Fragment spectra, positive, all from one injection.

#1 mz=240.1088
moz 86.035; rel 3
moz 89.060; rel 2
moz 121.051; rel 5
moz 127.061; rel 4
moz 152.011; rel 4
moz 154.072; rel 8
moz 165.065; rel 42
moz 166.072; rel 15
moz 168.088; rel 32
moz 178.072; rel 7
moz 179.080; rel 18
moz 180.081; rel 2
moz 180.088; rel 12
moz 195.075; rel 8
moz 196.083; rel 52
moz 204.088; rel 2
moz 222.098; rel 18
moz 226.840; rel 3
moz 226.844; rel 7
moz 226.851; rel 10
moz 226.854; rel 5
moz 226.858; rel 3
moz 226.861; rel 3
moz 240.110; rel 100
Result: Putatively Dihydrobiopterin (C9H13N5O3, [M+H]+): CC(O)C(O)C1=Nc2c(O)nc(=N)[nH]c2NC1. Belongs to Organoheterocyclic compounds / Pteridines and derivatives. Collision energy 30.
Assigned peaks: 240.110 C9H14N5O3+ precursor; 222.098 C9H12N5O2+; 196.083 C7H10N5O2+; 195.075 C7H9N5O2+•; 180.088 C7H10N5O+; 179.080 C7H9N5O+•; 178.072 C7H8N5O+; 168.088 C6H10N5O+; 166.072 C6H8N5O+; 165.065 C6H7N5O+•; 154.072 C5H8N5O+; 127.061 C4H7N4O+

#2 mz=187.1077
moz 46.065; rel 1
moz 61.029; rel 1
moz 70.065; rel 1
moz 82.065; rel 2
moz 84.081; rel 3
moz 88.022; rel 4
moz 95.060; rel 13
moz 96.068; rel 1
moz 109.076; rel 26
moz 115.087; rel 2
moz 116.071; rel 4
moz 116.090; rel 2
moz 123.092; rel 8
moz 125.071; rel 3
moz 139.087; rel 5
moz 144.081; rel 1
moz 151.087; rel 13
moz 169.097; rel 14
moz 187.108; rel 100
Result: C8H15N2O3+; most likely C8H14N2O3 as [M+H]+. No structure assigned. Class: Azoles. Collision energy 30.
Assigned peaks: 187.108 C8H15N2O3+ precursor; 169.097 C8H13N2O2+; 151.087 C8H11N2O+; 139.087 C7H11N2O+; 125.071 C6H9N2O+; 123.092 C7H11N2+; 116.071 C5H10NO2+; 115.087 C5H11N2O+; 109.076 C6H9N2+; 95.060 C5H7N2+; 84.081 C5H10N+; 82.065 C5H8N+; 70.065 C4H8N+; 61.029 C2H5O2+; 46.065 C2H8N+

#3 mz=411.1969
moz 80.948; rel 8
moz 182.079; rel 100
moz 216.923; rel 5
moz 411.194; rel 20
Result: Unknown. Collision energy 30.

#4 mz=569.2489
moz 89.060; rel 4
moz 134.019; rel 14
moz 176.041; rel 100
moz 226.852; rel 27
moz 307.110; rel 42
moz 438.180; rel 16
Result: Not annotated. Collision energy 30.

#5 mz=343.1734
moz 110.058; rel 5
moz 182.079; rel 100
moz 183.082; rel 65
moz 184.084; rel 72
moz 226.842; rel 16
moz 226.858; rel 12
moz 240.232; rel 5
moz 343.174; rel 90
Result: No annotation. Collision energy 30.

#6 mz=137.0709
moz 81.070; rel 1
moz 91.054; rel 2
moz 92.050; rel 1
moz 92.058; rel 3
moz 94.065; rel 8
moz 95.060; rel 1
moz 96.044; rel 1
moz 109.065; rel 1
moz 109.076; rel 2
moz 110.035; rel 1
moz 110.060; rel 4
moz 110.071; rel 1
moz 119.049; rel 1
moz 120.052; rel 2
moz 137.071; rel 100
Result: Ion formula C7H9N2O+; adduct and structure open. Collision energy 30.
Assigned peaks: 137.071 C7H9N2O+ precursor; 110.060 C6H8NO+; 109.076 C6H9N2+; 96.044 C5H6NO+; 95.060 C5H7N2+; 94.065 C6H8N+; 92.050 C6H6N+; 81.070 C6H9+

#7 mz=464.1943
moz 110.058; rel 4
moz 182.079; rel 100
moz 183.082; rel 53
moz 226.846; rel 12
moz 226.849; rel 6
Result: Not annotated. Collision energy 30.

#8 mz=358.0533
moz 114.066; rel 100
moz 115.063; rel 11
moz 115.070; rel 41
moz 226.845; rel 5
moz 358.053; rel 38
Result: Unknown. Collision energy 30.

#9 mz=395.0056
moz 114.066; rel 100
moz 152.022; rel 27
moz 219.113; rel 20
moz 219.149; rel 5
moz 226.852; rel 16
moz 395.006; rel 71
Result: No annotation. Collision energy 30.

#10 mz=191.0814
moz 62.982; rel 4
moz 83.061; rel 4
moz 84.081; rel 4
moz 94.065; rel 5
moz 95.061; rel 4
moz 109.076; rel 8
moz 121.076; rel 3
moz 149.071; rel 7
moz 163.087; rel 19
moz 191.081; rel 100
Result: Ion formula C10H11N2O2+; adduct and structure open. Collision energy 30.
Assigned peaks: 191.081 C10H11N2O2+ precursor; 163.087 C9H11N2O+; 149.071 C8H9N2O+; 121.076 C7H9N2+; 109.076 C6H9N2+; 95.061 C5H7N2+; 94.065 C6H8N+; 83.061 C4H7N2+

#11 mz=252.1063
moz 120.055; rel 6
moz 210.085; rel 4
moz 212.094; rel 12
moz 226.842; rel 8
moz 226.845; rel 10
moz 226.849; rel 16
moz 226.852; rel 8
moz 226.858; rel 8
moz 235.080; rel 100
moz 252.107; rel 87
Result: Ion formula C8H15N5NaO3+; adduct and structure open. Another ion of the same compound would help confirm this. Collision energy 30.
Assigned peaks: 252.107 C8H15N5NaO3+ precursor; 235.080 C8H12N4NaO3+; 210.085 C7H13N3NaO3+; 120.055 C6H6N3+

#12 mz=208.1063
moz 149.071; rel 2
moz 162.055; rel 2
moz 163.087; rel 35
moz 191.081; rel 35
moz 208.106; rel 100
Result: No annotation. Collision energy 30.

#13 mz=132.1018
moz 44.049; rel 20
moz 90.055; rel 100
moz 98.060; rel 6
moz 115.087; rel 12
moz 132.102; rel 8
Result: C6H14NO2+; most likely C6H13NO2 as [M+H]+. No structure assigned. Class: Carboxylic acids and derivatives. Collision energy 30.
Candidates for C6H13NO2 [M+H]+, with the chance of each: 2-(propan-2-ylamino)propanoic acid, CC(C)NC(C)C(=O)O (0.05); Leucine, CC(C)CC(N)C(=O)O (0.05); none of these (0.90)
Assigned peaks: 132.102 C6H14NO2+ precursor; 98.060 C5H8NO+; 90.055 C3H8NO2+; 44.049 C2H6N+

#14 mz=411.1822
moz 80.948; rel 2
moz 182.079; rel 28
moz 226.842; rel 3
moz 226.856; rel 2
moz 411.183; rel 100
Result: Unknown. Collision energy 30.

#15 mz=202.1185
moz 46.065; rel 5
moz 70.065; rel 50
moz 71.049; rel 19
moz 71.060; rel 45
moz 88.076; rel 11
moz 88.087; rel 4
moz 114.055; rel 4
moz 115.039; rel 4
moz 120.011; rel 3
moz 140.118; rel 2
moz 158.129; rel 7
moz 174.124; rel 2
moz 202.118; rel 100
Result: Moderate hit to 2-Oxo-5-(3,3-dimethylguanidine-1-yl)pentanoic acid, CN(C)C(=N)NCCCC(=O)C(=O)O; C8H15N3O3 as [M+H]+. The formula is firmer than the structure. Collision energy 30.
Assigned peaks: 202.118 C8H16N3O3+ precursor; 174.124 C7H16N3O2+; 158.129 C7H16N3O+; 140.118 C7H14N3+; 115.039 C5H7O3+; 114.055 C5H8NO2+; 88.087 C3H10N3+; 71.060 C3H7N2+; 70.065 C4H8N+

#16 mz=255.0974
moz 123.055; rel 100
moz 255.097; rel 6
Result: [M]+, C11H15N2O5, NC(=O)c1ccc[n+](C2OC(CO)C(O)C2O)c1, Nicotinamide riboside [level 2]. Compound class: Organooxygen compounds. Collision energy 30.
Assigned peaks: 255.097 C11H15N2O5+ precursor; 123.055 C6H7N2O+

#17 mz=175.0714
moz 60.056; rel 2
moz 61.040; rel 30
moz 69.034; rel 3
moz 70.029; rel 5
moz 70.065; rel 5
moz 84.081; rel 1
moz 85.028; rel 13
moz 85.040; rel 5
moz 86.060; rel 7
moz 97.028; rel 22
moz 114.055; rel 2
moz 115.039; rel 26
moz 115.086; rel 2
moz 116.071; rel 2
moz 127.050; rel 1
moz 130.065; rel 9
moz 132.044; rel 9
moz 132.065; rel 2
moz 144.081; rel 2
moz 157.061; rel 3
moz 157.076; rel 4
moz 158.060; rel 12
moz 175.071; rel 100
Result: Ion formula C6H11N2O4+; adduct and structure open. Collision energy 30.
Candidates, with the chance of each: [(3R,4S,5R)-3,4-dihydroxy-5-(hydroxymethyl)oxolan-2-yl]urea, NC(=O)NC1OC(CO)C(O)C1O as [M+H-H2O]+ (0.18); NC1=NC2OC(CO)C(O)C2O1 as [M+H]+ (0.16); NC1=NC2OCC(O)(CO)C2O1 as [M+H]+ (0.08); NC1=NC2OCC(O)C(O)C2O1 as [M+H]+ (0.05); none of these (0.53)
Assigned peaks: 175.071 C6H11N2O4+ precursor; 157.061 C6H9N2O3+; 132.065 C5H10NO3+; 127.050 C5H7N2O2+; 116.071 C5H10NO2+; 115.039 C5H7O3+; 114.055 C5H8NO2+; 97.028 C5H5O2+; 86.060 C4H8NO+; 85.040 C3H5N2O+; 85.028 C4H5O2+; 84.081 C5H10N+; 70.065 C4H8N+; 70.029 C3H4NO+; 69.034 C4H5O+

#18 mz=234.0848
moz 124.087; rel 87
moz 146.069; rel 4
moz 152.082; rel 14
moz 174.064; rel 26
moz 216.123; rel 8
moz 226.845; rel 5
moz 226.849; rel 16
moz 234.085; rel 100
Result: C9H13N3NaO3+; most likely C9H13N3O3 as [M+Na]+. No structure assigned. Class: Carboxylic acids and derivatives. Collision energy 30.
Assigned peaks: 234.085 C9H13N3NaO3+ precursor; 174.064 C7H9N3NaO+; 152.082 C7H10N3O+; 146.069 C6H9N3Na+; 124.087 C6H10N3+
